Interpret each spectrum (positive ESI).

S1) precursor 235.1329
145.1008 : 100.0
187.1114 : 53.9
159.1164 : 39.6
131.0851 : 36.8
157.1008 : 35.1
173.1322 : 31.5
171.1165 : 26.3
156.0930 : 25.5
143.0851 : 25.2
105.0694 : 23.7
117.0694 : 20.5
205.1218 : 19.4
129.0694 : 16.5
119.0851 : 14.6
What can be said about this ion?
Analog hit: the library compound | C=C1C(=O)OC2C1CCC(C)C(CCC(=O)O)C2(C)O | [M+H-H2O]+ | delta -30.0106 | -CH2O. Ion formula C14H19O3+. The scaffold is a hypothesis. Elutes at 7.8 min.
Assigned peaks: 105.0694 C8H9+; 117.0694 C9H9+; 119.0851 C9H11+; 129.0694 C10H9+; 131.0851 C10H11+; 143.0851 C11H11+ loss of C3H8O3; 145.1008 C11H13+ loss of C3H6O3; 156.0930 C12H12+•; 157.1008 C12H13+ loss of C2H6O3; 159.1164 C12H15+ loss of C2H4O3; 171.1165 C13H15+ loss of CH2O2 + H2O; 173.1322 C13H17+ loss of CH2O3; 187.1114 C13H15O+ loss of CH4O2

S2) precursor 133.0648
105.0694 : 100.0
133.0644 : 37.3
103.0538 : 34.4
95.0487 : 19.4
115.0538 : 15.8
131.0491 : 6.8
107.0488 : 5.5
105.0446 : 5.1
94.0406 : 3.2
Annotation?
The ion is C9H9O+. Elutes at 7.9 min.
Assigned peaks: 95.0487 C6H7O+ loss of C3H2; 103.0538 C8H7+ loss of CH2O; 105.0694 C8H9+ loss of CO; 107.0488 C7H7O+ loss of C2H2; 115.0538 C9H7+ loss of H2O; 133.0644 C9H9O+ precursor

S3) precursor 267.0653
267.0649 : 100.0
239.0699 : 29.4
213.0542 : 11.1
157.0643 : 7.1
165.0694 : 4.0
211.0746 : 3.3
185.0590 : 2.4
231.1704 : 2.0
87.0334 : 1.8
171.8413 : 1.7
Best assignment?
The ion is C16H11O4+. Elutes at 7.4 min.
Assigned peaks: 165.0694 C13H9+; 185.0590 C12H9O2+ loss of C4H2O2; 211.0746 C14H11O2+ loss of C2O2; 213.0542 C13H9O3+ loss of C3H2O; 239.0699 C15H11O3+ loss of CO; 267.0649 C16H11O4+ precursor

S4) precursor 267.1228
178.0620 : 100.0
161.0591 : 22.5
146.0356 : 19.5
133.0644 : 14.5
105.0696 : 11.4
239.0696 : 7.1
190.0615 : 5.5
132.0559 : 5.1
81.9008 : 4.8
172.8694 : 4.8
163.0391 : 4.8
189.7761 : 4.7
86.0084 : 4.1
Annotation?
The ion is C14H19O5+. Elutes at 7.7 min.
Assigned peaks: 105.0696 C8H9+; 133.0644 C9H9O+; 146.0356 C9H6O2+•; 161.0591 C10H9O2+; 163.0391 C9H7O3+; 178.0620 C10H10O3+•

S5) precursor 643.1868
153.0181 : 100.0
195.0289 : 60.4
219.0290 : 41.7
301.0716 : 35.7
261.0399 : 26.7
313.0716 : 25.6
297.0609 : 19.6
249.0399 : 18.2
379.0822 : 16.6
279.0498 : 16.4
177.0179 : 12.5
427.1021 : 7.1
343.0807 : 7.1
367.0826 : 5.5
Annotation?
Likely formula C28H34O17 ([M+H]+, ion C28H35O17+). Elutes at 7.7 min.
Assigned peaks: 153.0181 C7H5O4+; 177.0179 C9H5O4+; 195.0289 C9H7O5+; 219.0290 C11H7O5+; 279.0498 C13H11O7+; 343.0807 C18H15O7+

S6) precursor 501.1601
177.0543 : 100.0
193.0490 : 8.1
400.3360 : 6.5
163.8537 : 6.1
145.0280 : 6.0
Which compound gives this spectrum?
The ion is C22H29O13+. Elutes at 8.0 min.
Structure candidates, most likely first: 4-Methylumbelliferyl beta-cellobioside, Cc1cc(=O)oc2cc(OC3OC(CO)C(OC4OC(CO)C(O)C(O)C4O)C(O)C3O)ccc12 as [M+H]+: 0.14; Cc1cc(=O)oc2cc(OC3OC(CO)C(O)C(O)C3OC3OC(CO)C(O)C(O)C3O)ccc12 as [M+H]+: 0.07; Sibiricose A5, COc1cc(C=CC(=O)OC2C(O)C(CO)OC2(CO)OC2OC(CO)C(O)C(O)C2O)ccc1O as [M+H-H2O]+: 0.04; none of these: 0.75
Assigned peaks: 145.0280 C9H5O2+; 177.0543 C10H9O3+; 193.0490 C10H9O4+

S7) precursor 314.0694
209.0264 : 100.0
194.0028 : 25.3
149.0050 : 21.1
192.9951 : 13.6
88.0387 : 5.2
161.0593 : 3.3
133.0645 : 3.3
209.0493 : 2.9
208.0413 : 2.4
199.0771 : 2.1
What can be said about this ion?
The ion is C13H16NO6S+. Elutes at 7.7 min.
Assigned peaks: 88.0387 C3H6NO2+; 149.0050 C8H5OS+; 192.9951 C9H5O3S+; 194.0028 C9H6O3S+•; 209.0264 C10H9O3S+

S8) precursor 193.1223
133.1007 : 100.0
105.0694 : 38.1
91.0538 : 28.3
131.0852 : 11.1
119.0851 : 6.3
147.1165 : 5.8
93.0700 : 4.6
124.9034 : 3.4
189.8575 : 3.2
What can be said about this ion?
The ion is C12H17O2+. Elutes at 7.3 min.
Assigned peaks: 91.0538 C7H7+; 93.0700 C7H9+; 105.0694 C8H9+ loss of C4H8O2; 119.0851 C9H11+ loss of C3H6O2; 131.0852 C10H11+ loss of C2H6O2; 133.1007 C10H13+ loss of C2H4O2; 147.1165 C11H15+ loss of CH2O2

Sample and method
Source: Sorghum bicolor
MS platform: Orbitrap Fusion
Run details: strain: accession PI29; material: root; method: HSS T3 reversed-phase LC, positive ESI, Orbitrap Fusion
Data set: Sorghum Root Metabolomics
Keywords: Sorghum, root, plant
